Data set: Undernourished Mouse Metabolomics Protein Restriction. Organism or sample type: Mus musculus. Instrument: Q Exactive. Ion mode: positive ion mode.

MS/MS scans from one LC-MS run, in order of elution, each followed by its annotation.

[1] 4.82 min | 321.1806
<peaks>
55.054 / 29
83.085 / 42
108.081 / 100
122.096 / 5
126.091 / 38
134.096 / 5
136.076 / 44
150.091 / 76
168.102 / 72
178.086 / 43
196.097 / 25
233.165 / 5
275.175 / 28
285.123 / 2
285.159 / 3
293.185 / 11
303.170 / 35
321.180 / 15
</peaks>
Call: C17H25N2O4+; most likely C17H24N2O4 as [M+H]+. No structure assigned.
Peak assignments: 321.180 C17H25N2O4+ (precursor); 303.170 C17H23N2O3+ (loss of H2O); 293.185 C16H25N2O3+ (loss of CO); 275.175 C16H23N2O2+ (loss of CH2O2); 233.165 C14H21N2O+ (loss of C3H4O3); 196.097 C10H14NO3+ (loss of C7H11NO); 178.086 C10H12NO2+ (loss of C7H13NO2); 168.102 C9H14NO2+ (loss of C8H11NO2); 150.091 C9H12NO+ (loss of C8H13NO3); 136.076 C8H10NO+ (loss of C9H15NO3); 134.096 C9H12N+ (loss of C8H13NO4); 126.091 C7H12NO+ (loss of C10H13NO3); 122.096 C8H12N+ (loss of C9H13NO4); 108.081 C7H10N+; 83.085 C6H11+; 55.054 C4H7+

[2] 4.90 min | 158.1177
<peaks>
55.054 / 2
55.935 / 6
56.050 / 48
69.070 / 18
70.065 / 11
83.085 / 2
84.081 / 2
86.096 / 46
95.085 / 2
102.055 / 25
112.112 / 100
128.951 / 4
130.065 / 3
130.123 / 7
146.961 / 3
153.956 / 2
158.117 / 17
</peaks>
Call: C8H16NO2+; most likely C8H15NO2 as [M+H]+. No structure assigned.
Peak assignments: 158.117 C8H16NO2+ (precursor); 130.123 C7H16NO+ (loss of CO); 112.112 C7H14N+ (loss of CH2O2); 102.055 C4H8NO2+ (loss of C4H8); 86.096 C5H12N+ (loss of C3H4O2); 70.065 C4H8N+ (loss of C4H8O2); 69.070 C5H9+ (loss of C3H7NO2); 56.050 C3H6N+ (loss of C5H10O2)
Structure candidates for C8H15NO2 [M+H]+, most likely first: 13% 2-(ethenylamino)-4-methylpentanoic acid, C=CNC(CC(C)C)C(=O)O; 4% 2-methyl-4-(2-methylpropyl)-1,3-oxazolidin-5-one, CC(C)CC1NC(C)OC1=O; 83% none of these

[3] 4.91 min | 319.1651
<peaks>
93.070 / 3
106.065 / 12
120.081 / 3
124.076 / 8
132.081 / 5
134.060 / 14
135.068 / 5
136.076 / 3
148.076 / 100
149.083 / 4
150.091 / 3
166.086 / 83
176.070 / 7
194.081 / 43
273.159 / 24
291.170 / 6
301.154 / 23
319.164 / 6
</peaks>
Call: C17H23N2O4+; most likely C17H22N2O4 as [M+H]+. No structure assigned.
Peak assignments: 319.164 C17H23N2O4+ (precursor); 301.154 C17H21N2O3+ (loss of H2O); 291.170 C16H23N2O3+ (loss of CO); 273.159 C16H21N2O2+ (loss of CH2O2); 194.081 C10H12NO3+ (loss of C7H11NO); 176.070 C10H10NO2+ (loss of C7H13NO2); 166.086 C9H12NO2+ (loss of C8H11NO2); 148.076 C9H10NO+ (loss of C8H13NO3); 134.060 C8H8NO+ (loss of C9H15NO3); 132.081 C9H10N+ (loss of C8H13NO4); 124.076 C7H10NO+ (loss of C10H13NO3); 106.065 C7H8N+

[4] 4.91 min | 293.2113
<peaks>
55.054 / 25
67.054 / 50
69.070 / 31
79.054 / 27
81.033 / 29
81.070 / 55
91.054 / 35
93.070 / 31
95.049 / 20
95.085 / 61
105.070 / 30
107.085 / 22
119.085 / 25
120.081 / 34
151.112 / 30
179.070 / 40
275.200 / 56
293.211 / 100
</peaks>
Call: Formula only (level 4): ion C18H29O3+; adduct uncertain.
Peak assignments: 293.211 C18H29O3+ (precursor); 275.200 C18H27O2+ (loss of H2O); 179.070 C10H11O3+ (loss of C8H18); 151.112 C10H15O+ (loss of C8H14O2); 119.085 C9H11+ (loss of C9H18O3); 107.085 C8H11+ (loss of C10H18O3); 105.070 C8H9+ (loss of C10H20O3); 95.085 C7H11+ (loss of C11H18O3); 95.049 C6H7O+ (loss of C12H22O2); 93.070 C7H9+; 91.054 C7H7+; 81.070 C6H9+; 81.033 C5H5O+; 79.054 C6H7+; 69.070 C5H9+; 67.054 C5H7+; 55.054 C4H7+

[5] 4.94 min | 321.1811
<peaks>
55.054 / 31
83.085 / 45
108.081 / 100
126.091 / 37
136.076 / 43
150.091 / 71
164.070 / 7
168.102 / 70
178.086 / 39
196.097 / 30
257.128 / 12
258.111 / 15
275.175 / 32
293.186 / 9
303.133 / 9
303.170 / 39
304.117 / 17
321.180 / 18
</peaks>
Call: C17H25N2O4+; most likely C17H24N2O4 as [M+H]+. No structure assigned.
Peak assignments: 321.180 C17H25N2O4+ (precursor); 303.170 C17H23N2O3+ (loss of H2O); 293.186 C16H25N2O3+ (loss of CO); 275.175 C16H23N2O2+ (loss of CH2O2); 258.111 C15H16NO3+ (loss of C2H9NO); 257.128 C15H17N2O2+ (loss of C2H8O2); 196.097 C10H14NO3+ (loss of C7H11NO); 178.086 C10H12NO2+ (loss of C7H13NO2); 168.102 C9H14NO2+ (loss of C8H11NO2); 164.070 C9H10NO2+ (loss of C8H15NO2); 150.091 C9H12NO+ (loss of C8H13NO3); 136.076 C8H10NO+ (loss of C9H15NO3); 126.091 C7H12NO+ (loss of C10H13NO3); 108.081 C7H10N+; 83.085 C6H11+; 55.054 C4H7+
